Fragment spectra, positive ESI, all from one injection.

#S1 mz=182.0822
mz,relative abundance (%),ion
91.0556,100,C7H7+ benzyl/tropylium
92.0583,8,
95.0505,40,C6H7O+ (piece *c1ccc(O)cc1)
96.0479,5,
105.0459,14,
107.0503,19,C7H7O+ hydroxybenzyl
109.0659,4,C7H9O+ (piece *Cc1ccc(O)cc1)
118.0658,8,C8H8N+ (loss of CH2O2 + H2O)
119.0501,63,C8H7O+ (loss of CH5NO2)
120.0531,7,
123.0453,55,C7H7O2+ (loss of C2H5NO)
136.0768,66,C8H10NO+ tyrosine immonium
137.0799,8,
147.0453,8,C9H7O2+ (loss of H2O + NH3)
What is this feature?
Putatively Tyrosine (C9H11NO3, [M+H]+): NC(Cc1ccc(O)cc1)C(=O)O Regioisomers cannot be ruled out by MS2. Class: Carboxylic acids and derivatives. Elutes at 0.5 min.

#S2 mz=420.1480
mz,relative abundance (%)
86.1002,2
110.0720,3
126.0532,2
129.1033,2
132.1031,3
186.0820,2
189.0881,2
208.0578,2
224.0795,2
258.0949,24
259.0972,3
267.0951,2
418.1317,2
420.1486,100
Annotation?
Unassigned. Elutes at 0.7 min.

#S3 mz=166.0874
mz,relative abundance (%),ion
77.0408,4,
79.0563,4,
91.0555,8,C7H7+ benzyl/tropylium
93.0712,7,C7H9+ (piece *Cc1ccccc1)
95.0506,3,C6H7O+ (loss of C3H5NO)
102.0480,2,
103.0554,74,C8H7+ (loss of CH5NO2)
104.0587,6,
105.0459,13,
107.0507,2,
118.0664,2,C8H8N+ (loss of CH4O2)
119.0739,2,
120.0818,100,C8H10N+ phenylalanine immonium
121.0851,8,
Identity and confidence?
[M+H]+, C9H11NO2, NC(Cc1ccccc1)C(=O)O, Phenylalanine [level 2]. Class: Organic acids and derivatives / Carboxylic acids and derivatives. Elutes at 1.1 min.

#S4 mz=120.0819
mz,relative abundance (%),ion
77.0407,30,
78.0432,4,
91.0555,44,C7H7+ (loss of CH3N)
93.0709,5,C7H9+ (loss of HCN)
95.0499,16,
102.0469,18,C8H6+•
103.0558,100,C8H7+ (loss of NH3)
104.0583,22,
105.0457,79,
106.0474,7,
118.0667,9,
120.0812,24,C8H10N+ precursor
Which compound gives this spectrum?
Composition C8H10N+; not identified further. May be an in-source fragment. Elutes at 1.1 min.

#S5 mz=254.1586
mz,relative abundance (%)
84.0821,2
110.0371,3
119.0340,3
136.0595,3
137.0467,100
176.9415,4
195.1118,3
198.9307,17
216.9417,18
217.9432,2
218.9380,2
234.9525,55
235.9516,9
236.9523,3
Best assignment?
Unknown. Elutes at 1.5 min.

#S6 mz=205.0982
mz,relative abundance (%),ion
91.0560,6,C7H7+ (loss of C4H6N2O2)
115.0551,16,C9H7+ (loss of C2H6N2O2)
117.0596,13,
118.0662,94,C8H8N+ (piece *c1c[nH]c2ccccc12)
130.0663,20,C9H8N+ indolylmethyl (quinolinium)
132.0820,30,C9H10N+ (piece *Cc1c[nH]c2ccccc12)
142.0661,24,C10H8N+ (loss of CH5NO2)
143.0739,48,C10H9N+•
144.0814,44,C10H10N+ (loss of CH3NO2)
146.0610,100,C9H8NO+ (loss of C2H5NO)
147.0648,8,
159.0930,18,C10H11N2+ tryptophan immonium
170.0607,21,C11H8NO+ (loss of H2O + NH3)
188.0715,16,C11H10NO2+ (loss of NH3)
Annotation?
Level 2: Tryptophan | C11H12N2O2 | [M+H]+ | NC(Cc1c[nH]c2ccccc12)C(=O)O. (Organoheterocyclic compounds > Indoles and derivatives). Elutes at 2.9 min.

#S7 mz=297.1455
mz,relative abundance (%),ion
84.0823,13,C5H10N+
126.0559,49,C6H8NO2+ (loss of C8H13NO3)
130.0880,8,C6H12NO2+ (loss of C8H9NO3)
138.0564,6,C7H8NO2+ (loss of C7H13NO3)
164.0714,11,C9H10NO2+ (loss of C5H11NO3)
192.1030,100,C11H14NO2+ (loss of C3H7NO3)
193.1063,12,
194.1183,27,C11H16NO2+ (loss of C3H5NO3)
210.1136,39,C11H16NO3+ (loss of C3H5NO2)
211.1156,4,
211.1442,6,C11H19N2O2+ (loss of C3H2O3)
253.1551,7,C13H21N2O3+ (loss of CO2)
255.1351,27,C12H19N2O4+ (loss of C2H2O)
297.1456,68,C14H21N2O5+ precursor
What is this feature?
Ion C14H21N2O5+, likely [M+H]+ of C14H20N2O5; structure open. Likely class: Carboxylic acids and derivatives. Elutes at 3.0 min.
Structure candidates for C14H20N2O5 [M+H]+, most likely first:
- CC(=O)NC(CCCCn1cc(O)c(=O)cc1C)C(=O)O (in silico) 7%
- CC(=O)NC(CCCCn1ccc(=O)c(O)c1C)C(=O)O (in silico) 5%
- CC(=O)NC(CCCCNCC(=O)c1ccco1)C(=O)O (in silico) 4%
- something else 84%

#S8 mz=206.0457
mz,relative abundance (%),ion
104.0507,6,C7H6N+ (loss of C3H2O4)
105.0374,3,
118.0660,2,
132.0454,100,C8H6NO+ (loss of C2H2O3)
132.0810,1,
133.0483,6,
143.0735,2,
144.0812,1,
146.0612,2,
160.0407,38,C9H6NO2+ (loss of CH2O2)
161.0441,3,
178.0510,90,C9H8NO3+ (loss of CO)
179.0545,6,
206.0466,4,C10H8NO4+ precursor
Annotation?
[M+H]+, C10H7NO4, O=C(O)c1cc(O)c2cccc(O)c2n1, xanthurenic acid [level 2]. Compound class: Organoheterocyclic compounds > Quinolines and derivatives. Elutes at 3.1 min.

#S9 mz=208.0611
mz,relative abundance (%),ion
89.0403,1,
92.0513,2,
106.0663,1,
107.0515,1,
116.0507,15,C8H6N+ (loss of C2H4O4)
117.0544,1,
134.0611,17,C8H8NO+ (loss of C2H2O3)
135.0654,1,
144.0456,32,C9H6NO+ (loss of CH2O2 + H2O)
145.0490,3,
148.0403,8,C8H6NO2+ (loss of C2H4O2)
162.0560,100,C9H8NO2+ (loss of CH2O2)
163.0594,8,
What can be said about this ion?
Ion C10H10NO4+, likely [M+H]+ of C10H9NO4; structure open. Likely class: Indoles and derivatives. Elutes at 3.2 min.
Structure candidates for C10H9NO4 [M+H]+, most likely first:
- 2-(7-hydroxy-2-oxo-1,3-dihydroindol-3-yl)acetic acid, O=C(O)CC1C(=O)Nc2c(O)cccc21 14%
- 2-(6-hydroxy-2-oxo-1,3-dihydroindol-3-yl)acetic acid, O=C(O)CC1C(=O)Nc2cc(O)ccc21 5%
- 2-(5-hydroxy-2-oxo-1,3-dihydroindol-3-yl)acetic acid, O=C(O)CC1C(=O)Nc2ccc(O)cc21 (in silico) 3%
- something else 78%

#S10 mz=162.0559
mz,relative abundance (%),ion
89.0406,37,
91.0565,5,
105.0435,5,
106.0665,8,C7H8N+ (loss of C2O2)
107.0509,11,C7H7O+ (loss of C2HNO)
116.0509,100,C8H6N+ (loss of CH2O2)
117.0557,10,
133.0523,7,
134.0606,24,C8H8NO+ (loss of CO)
144.0460,63,C9H6NO+ (loss of H2O)
145.0493,6,
146.0608,4,
148.0096,3,
162.0561,35,C9H8NO2+ precursor
Which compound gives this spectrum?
Composition C9H8NO2+; not identified further. Likely class: Quinolines and derivatives. May be an in-source fragment. Elutes at 3.2 min.

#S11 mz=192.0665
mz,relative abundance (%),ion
91.0553,3,C7H7+ (loss of C3H3NO3)
104.0510,2,C7H6N+ (loss of C3H4O3)
118.0667,5,C8H8N+ (loss of C2H2O3)
128.0504,59,C9H6N+ (loss of CH2O2 + H2O)
129.0512,6,
132.0453,19,C8H6NO+ (loss of C2H4O2)
133.0483,1,
146.0611,100,C9H8NO+ (loss of CH2O2)
147.0640,8,
Which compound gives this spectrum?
[M+H]+ of (2-oxo-2,3-dihydro-1H-indol-3-yl)acetic acid (C10H9NO3); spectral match. c1cccc2c1C(CC(=O)O)C(O)=N2 The isomer 2-oxo-1,2,3,4-tetrahydroquinoline-4-carboxylic acid (O=C1CC(C(=O)O)c2ccccc2N1) fits about as well. (Indoles and derivatives). Elutes at 3.5 min.

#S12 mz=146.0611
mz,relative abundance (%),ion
89.0419,2,
91.0560,13,C7H7+ (loss of C2HNO)
95.0490,2,
101.0396,2,
103.0546,3,
105.0451,5,
117.0587,7,
118.0657,2,
128.0503,100,C9H6N+ (loss of H2O)
129.0532,27,
130.0446,6,
132.0454,7,C8H6NO+ (loss of CH2)
144.0444,2,
146.0614,30,C9H8NO+ precursor
Best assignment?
Composition C9H8NO+; not identified further. Likely class: Isoquinolines and derivatives. May be an in-source fragment. Elutes at 3.5 min.

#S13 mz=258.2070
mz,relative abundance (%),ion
70.0692,3,
81.0715,6,C6H9+ (loss of C8H19NO3)
95.0863,7,
105.0713,2,
107.0853,2,
109.1032,3,
121.1020,2,
123.1191,2,
222.1863,40,C14H24NO+ (loss of 2 H2O)
223.1896,5,
234.9519,3,
240.1970,100,C14H26NO2+ (loss of H2O)
241.1996,13,
258.2061,34,C14H28NO3+ precursor
Annotation?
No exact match. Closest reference: swainsonine, OC1CN2CCCC(O)C2C1O ([M+H]+ 174.1125), shifted by +84.0939 (+C6H12). Formula C14H27NO3, [M+H]+. The formula is firmer than the structure. Elutes at 3.6 min.

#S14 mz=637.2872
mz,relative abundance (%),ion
164.0723,14,C9H10NO2+
166.0872,20,C9H12NO2+
287.1402,11,C16H19N2O3+
311.1403,52,C18H19N2O3+
312.1442,18,
313.1549,14,
337.1171,20,C14H17N4O6+
338.1256,14,C16H20NO7+
339.1348,25,
452.2194,100,C25H30N3O5+ (loss of C8H11NO4)
453.2230,29,
478.1985,29,
479.2030,13,
619.2801,22,C33H39N4O8+ (loss of H2O)
What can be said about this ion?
Ion C33H41N4O9+, likely [M+H]+ of C33H40N4O9; structure open. Elutes at 4.0 min.
Structure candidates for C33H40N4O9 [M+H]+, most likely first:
- CC1=C(CCC(=O)O)C(=Cc2[nH]c(CC3NC(=O)C(C(O)CO)=C3C)c(C)c2CCC(=O)O)N=C1C=C1NC(=O)C(C)=C1CCO (in silico) 6%
- Cc1c(C=O)[nH]c(Cc2[nH]c3c(c2C)C(=O)C(C(=O)O)C3c2[nH]c(CC3NC(=O)C(CO)C3C)c(C)c2CCC(=O)O)c1CCO (in silico) 4%
- something else 90%

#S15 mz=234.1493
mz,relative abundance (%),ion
144.0824,5,C10H10N+ (loss of C4H10O2)
145.0900,21,C10H11N+•
157.0887,15,C11H11N+•
159.1051,7,
172.0766,41,C11H10NO+ (loss of C3H10O)
173.0843,48,C11H11NO+•
174.0885,6,
175.0990,5,
186.0919,30,C12H12NO+ (loss of C2H8O)
187.0946,7,
188.1077,12,C12H14NO+ (loss of C2H6O)
201.1161,100,C13H15NO+•
202.1190,9,
216.1390,22,C14H18NO+ (loss of H2O)
What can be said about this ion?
Composition C14H20NO2+; not identified further. Likely class: Indoles and derivatives. Elutes at 4.1 min.

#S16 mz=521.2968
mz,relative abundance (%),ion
86.0980,74,C5H12N+
120.0824,28,C8H10N+
159.0937,10,C10H11N2+
166.0874,51,C9H12NO2+
199.1823,91,C11H23N2O+
200.1842,10,
215.1401,40,C10H19N2O3+
227.1758,51,C12H23N2O2+
228.1794,9,
231.1149,59,C13H15N2O2+
243.1350,42,C11H19N2O4+
277.1188,100,C14H17N2O4+
278.1238,15,
295.1298,17,C14H19N2O5+
What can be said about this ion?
Ion C26H41N4O7+, likely [M+H]+ of C26H40N4O7; structure open. Elutes at 4.2 min.
Structure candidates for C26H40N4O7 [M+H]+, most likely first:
- CCC(C)C(N)C(=O)NC(C(=O)NC(CCC(=O)O)C(=O)NC(Cc1ccccc1)C(=O)O)C(C)CC (in silico) 11%
- CCC(C)C(N)C(=O)NC(CC(C)C)C(=O)NC(CCC(=O)O)C(=O)NC(Cc1ccccc1)C(=O)O (in silico) 4%
- CCC(C)C(NC(=O)C(N)CC(C)C)C(=O)NC(CCC(=O)O)C(=O)NC(Cc1ccccc1)C(=O)O (in silico) 4%
- something else 81%

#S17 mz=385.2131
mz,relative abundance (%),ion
72.0828,8,
107.0497,7,C7H7O+
121.0661,21,C8H9O+
137.0619,4,
149.0602,38,C9H9O2+
150.0617,5,
220.1334,100,C13H18NO2+ (loss of C9H11NO2)
221.1366,14,
237.1615,60,C13H21N2O2+ (loss of C9H8O2)
238.1652,10,
265.0808,2,
383.2106,5,
383.2885,2,
385.2121,9,C22H29N2O4+ precursor
Identity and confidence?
Composition C22H29N2O4+; not identified further. Elutes at 4.3 min.

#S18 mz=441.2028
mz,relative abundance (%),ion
117.0343,5,C8H5O+
145.0294,31,C9H5O2+
146.0317,3,
149.0610,4,C9H9O2+ (piece *C=Cc1ccc(O)c(OC)c1)
177.0557,100,C10H9O3+ feruloyl acylium
178.0588,11,
179.0622,1,
248.1297,2,C14H18NO3+ (piece *CCCCNC(=O)C=Cc1ccc(O)c(OC)c1)
265.1552,11,C14H21N2O3+ (piece *NCCCCNC(=O)C=Cc1ccc(O)c(OC)c1)
What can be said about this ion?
C24H28N2O6, seen as [M+H]+. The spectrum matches Diferuloyl putrescine, COc1cc(C=CC(=O)NCCCCNC(=O)C=Cc2ccc(O)c(OC)c2)ccc1O (MSI level 2). Isomers are not excluded. (Benzenoids / Phenols). Elutes at 4.5 min.

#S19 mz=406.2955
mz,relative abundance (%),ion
105.0714,5,C8H9+
120.0819,4,C8H10N+
121.1017,4,C9H13+
131.0855,4,C10H11+
135.1180,4,C10H15+
159.1170,9,C12H15+
175.1095,4,
341.2472,5,
353.2511,11,C24H33O2+ (loss of 2 H2O + NH3)
360.2901,4,C23H38NO2+ (loss of CH2O2)
370.2730,14,
388.2851,73,C24H38NO3+ (loss of H2O)
389.2877,15,
406.2960,100,C24H40NO4+ precursor
What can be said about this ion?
Composition C24H40NO4+; not identified further. Likely class: Steroids and steroid derivatives. Elutes at 4.6 min.

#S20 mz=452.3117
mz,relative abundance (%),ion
95.0617,5,C5H7N2+
110.0724,41,C5H8N3+
111.0745,6,
112.0886,4,C5H10N3+
140.0706,12,C7H10NO2+
145.1015,3,C11H13+
156.0779,38,C6H10N3O2+
157.0820,4,
404.2900,6,
406.3068,28,C23H40N3O3+ (loss of CH2O2)
407.3055,4,
408.3237,5,C23H42N3O3+ (loss of CO2)
450.2952,14,
452.3124,100,C24H42N3O5+ precursor
Identity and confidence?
Ion C24H42N3O5+, likely [M+H]+ of C24H41N3O5; structure open. Likely class: Carboxylic acids and derivatives. Elutes at 4.7 min.
Structure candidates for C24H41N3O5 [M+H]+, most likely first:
- O=C(O)CCCCCCCCCCCCCCCCC(=O)NC(Cc1cnc[nH]1)C(=O)O (in silico) 12%
- O=C(CCCCCCCC1OC1CCCCCCCCO)NC(Cc1cnc[nH]1)C(=O)O (in silico) 4%
- something else 84%

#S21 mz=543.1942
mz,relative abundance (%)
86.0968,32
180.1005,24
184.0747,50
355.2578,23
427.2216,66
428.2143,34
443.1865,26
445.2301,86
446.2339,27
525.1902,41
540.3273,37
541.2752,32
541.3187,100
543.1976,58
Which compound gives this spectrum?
No confident match or formula. Elutes at 5.0 min.

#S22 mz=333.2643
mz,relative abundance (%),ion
81.0719,64,
93.0716,30,C7H9+
95.0868,100,C7H11+
107.0863,39,C8H11+
109.1021,56,C8H13+
119.0875,20,C9H11+
121.1017,46,C9H13+
123.1176,32,C9H15+
133.1016,23,C10H13+
135.1185,39,C10H15+ (loss of C8H22O5)
149.1342,24,C11H17+ (loss of C7H20O5)
161.1348,20,C12H17+ (loss of C6H20O5)
261.2213,43,C18H29O+ (loss of H8O4)
279.2335,52,C18H31O2+ (loss of 3 H2O)
What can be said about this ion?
Ion C18H37O5+, likely [M+H]+ of C18H36O5; structure open. Likely class: Fatty Acyls. Elutes at 5.1 min.

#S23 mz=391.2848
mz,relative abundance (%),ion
119.0864,17,C9H11+
133.1023,22,C10H13+
135.1183,25,C10H15+
145.1021,18,C11H13+
147.1180,35,C11H15+
159.1178,65,C12H15+
161.1336,37,C12H17+
173.1330,20,C13H17+
195.1380,18,C12H19O2+ (loss of C12H20O2)
199.1480,19,
213.1642,21,C16H21+ (loss of C8H18O4)
337.2532,21,C24H33O+ (loss of 3 H2O)
355.2646,100,C24H35O2+ (loss of 2 H2O)
356.2678,25,
Identity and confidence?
Ion C24H39O4+, likely [M+H]+ of C24H38O4; structure open. Likely class: Steroids and steroid derivatives. Elutes at 5.2 min.
Structure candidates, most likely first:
- CC(CCC(=O)O)C1CCC2C3CC(=O)C4CC(O)CCC4(C)C3CCC12C as [M+H]+ 16%
- 3beta,7beta-Dihydroxychol-5-en-24-oic Acid, CC(CCC(=O)O)C1CCC2C3C(O)C=C4CC(O)CCC4(C)C3CCC12C as [M+H]+ 6%
- Muricholic acid, CC(CCC(=O)O)C1CCC2C3C(O)C(O)C4CC(O)CCC4(C)C3CCC12C as [M+H-H2O]+ 4%
- 12alpha-hydroxy-3-oxo-5beta-cholan-24-oate, CC(CCC(=O)O)C1CCC2C3CCC4CC(=O)CCC4(C)C3CC(O)C12C as [M+H]+ 4%
- something else 70%

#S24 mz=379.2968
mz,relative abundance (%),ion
147.0817,42,C10H11O+
151.0771,27,C9H11O2+
161.0965,22,C11H13O+
163.0765,33,C10H11O2+
175.0764,32,C11H11O2+
175.1127,25,C12H15O+
203.1075,17,C13H15O2+ (loss of C9H24N2O)
227.1803,18,
245.1913,40,C17H25O+ (loss of C5H14N2O2)
255.1750,23,
273.1859,38,
344.2592,100,C22H34NO2+ (loss of H2O + NH3)
345.2636,19,
361.2864,81,C22H37N2O2+ (loss of H2O)
Annotation?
Ion C22H39N2O3+, likely [M+H]+ of C22H38N2O3; structure open. Elutes at 5.2 min.

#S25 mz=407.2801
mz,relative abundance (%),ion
133.1025,16,C10H13+
145.1019,33,C11H13+
159.1169,20,C12H15+
161.1346,20,C12H17+
197.1347,23,C15H17+
199.1480,26,
213.1657,48,C16H21+ (loss of C8H18O5)
243.1376,45,
245.1537,17,C16H21O2+ (loss of C8H18O3)
307.2420,35,C23H31+ (loss of CH8O5)
335.2382,30,C24H31O+ (loss of H8O4)
353.2497,100,C24H33O2+ (loss of 3 H2O)
354.2491,25,
371.2595,43,C24H35O3+ (loss of 2 H2O)
Identity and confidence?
C24H38O5, seen as [M+H]+. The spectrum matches 3-alpha-7-beta-12-keto, CC(CCC(=O)O)C1CCC2C3C(O)CC4CC(O)CCC4(C)C3CC(=O)C12C (MSI level 2). Class: Steroids and steroid derivatives. Elutes at 5.4 min.

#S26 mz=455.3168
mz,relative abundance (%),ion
119.0868,38,C9H11+
145.1022,36,C11H13+
147.1181,49,C11H15+
157.1027,30,C12H13+
159.1185,100,C12H15+
161.1345,40,C12H17+
163.1495,30,C12H19+
173.1344,48,C13H17+
175.1494,46,C13H19+
185.1337,37,C14H17+
187.1492,69,C14H19+
189.1648,39,C14H21+
201.1664,34,C15H21+
337.2368,39,
Identity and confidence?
Composition C29H43O4+; not identified further. Elutes at 5.6 min.

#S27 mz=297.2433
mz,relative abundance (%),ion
79.0563,21,
81.0717,72,C6H9+
93.0713,40,C7H9+
95.0869,100,C7H11+
105.0715,18,C8H9+ (loss of C10H24O3)
107.0866,36,C8H11+ (loss of C10H22O3)
109.1024,62,C8H13+ (loss of C10H20O3)
121.1021,39,C9H13+ (loss of C9H20O3)
123.1178,19,C9H15+ (loss of C9H18O3)
133.1024,23,C10H13+ (loss of C8H20O3)
135.1180,43,C10H15+ (loss of C8H18O3)
149.1336,20,C11H17+ (loss of C7H16O3)
261.2228,19,C18H29O+ (loss of 2 H2O)
279.2334,27,C18H31O2+ (loss of H2O)
Which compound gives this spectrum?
Composition C18H33O3+; not identified further. Elutes at 6.0 min.

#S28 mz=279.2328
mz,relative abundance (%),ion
81.0713,70,C6H9+ (loss of C12H22O2)
93.0713,36,C7H9+ (loss of C11H22O2)
95.0871,100,C7H11+ (loss of C11H20O2)
107.0872,44,C8H11+ (loss of C10H20O2)
109.1031,43,C8H13+ (loss of C10H18O2)
119.0870,25,C9H11+ (loss of C9H20O2)
121.1021,39,C9H13+ (loss of C9H18O2)
123.1184,23,C9H15+ (loss of C9H16O2)
131.0864,21,C10H11+ (loss of C8H20O2)
133.1024,27,C10H13+ (loss of C8H18O2)
135.1176,31,C10H15+ (loss of C8H16O2)
145.1026,28,C11H13+ (loss of C7H18O2)
147.1185,27,C11H15+ (loss of C7H16O2)
161.1326,24,C12H17+ (loss of C6H14O2)
What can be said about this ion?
Composition C18H31O2+; not identified further. Elutes at 6.0 min.

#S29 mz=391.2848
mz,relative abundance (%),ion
133.1025,21,C10H13+
145.1022,86,C11H13+
147.1178,73,C11H15+
149.1333,25,C11H17+
159.1173,29,C12H15+
161.1334,25,C12H17+
199.1487,41,C15H19+ (loss of C9H20O4)
201.1640,24,C15H21+ (loss of C9H18O4)
213.1647,39,C16H21+ (loss of C8H18O4)
215.1802,29,C16H23+ (loss of C8H16O4)
309.2585,100,C23H33+ (loss of CH6O4)
325.2531,63,
337.2539,22,C24H33O+ (loss of 3 H2O)
355.2640,55,C24H35O2+ (loss of 2 H2O)
Best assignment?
Level 3: C24H38O4 | [M+H]+ | 12-Ketolithocholic acid or isomer | C12CC(=O)C3(C)C(C(C)CCC(=O)O)CCC3C1CCC1CC(O)CCC12C. Class: Lipids and lipid-like molecules / Steroids and steroid derivatives. Elutes at 6.1 min.

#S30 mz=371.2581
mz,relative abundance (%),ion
95.0877,17,
119.0866,18,C9H11+
145.1023,64,C11H13+
147.1175,100,C11H15+
159.1180,29,C12H15+
197.1341,19,C15H17+ (loss of C9H18O3)
199.1498,44,C15H19+ (loss of C9H16O3)
213.1649,23,C16H21+ (loss of C8H14O3)
215.1812,17,C16H23+ (loss of C8H12O3)
307.2448,17,C23H31+ (loss of CH2O2 + H2O)
309.2567,18,
325.2527,46,C23H33O+ (loss of CH2O2)
353.2033,26,
355.2644,45,
Annotation?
Composition C24H35O3+; not identified further. Likely class: Steroids and steroid derivatives. Elutes at 6.1 min.

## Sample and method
Species: Mus musculus
Acquired on: maXis
Preparation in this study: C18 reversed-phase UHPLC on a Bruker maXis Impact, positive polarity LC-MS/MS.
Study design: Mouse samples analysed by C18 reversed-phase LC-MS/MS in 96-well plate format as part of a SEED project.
Sample metadata: method: C18 reversed-phase UHPLC, positive mode, maXis Impact
Dataset: SEED - select analysis files
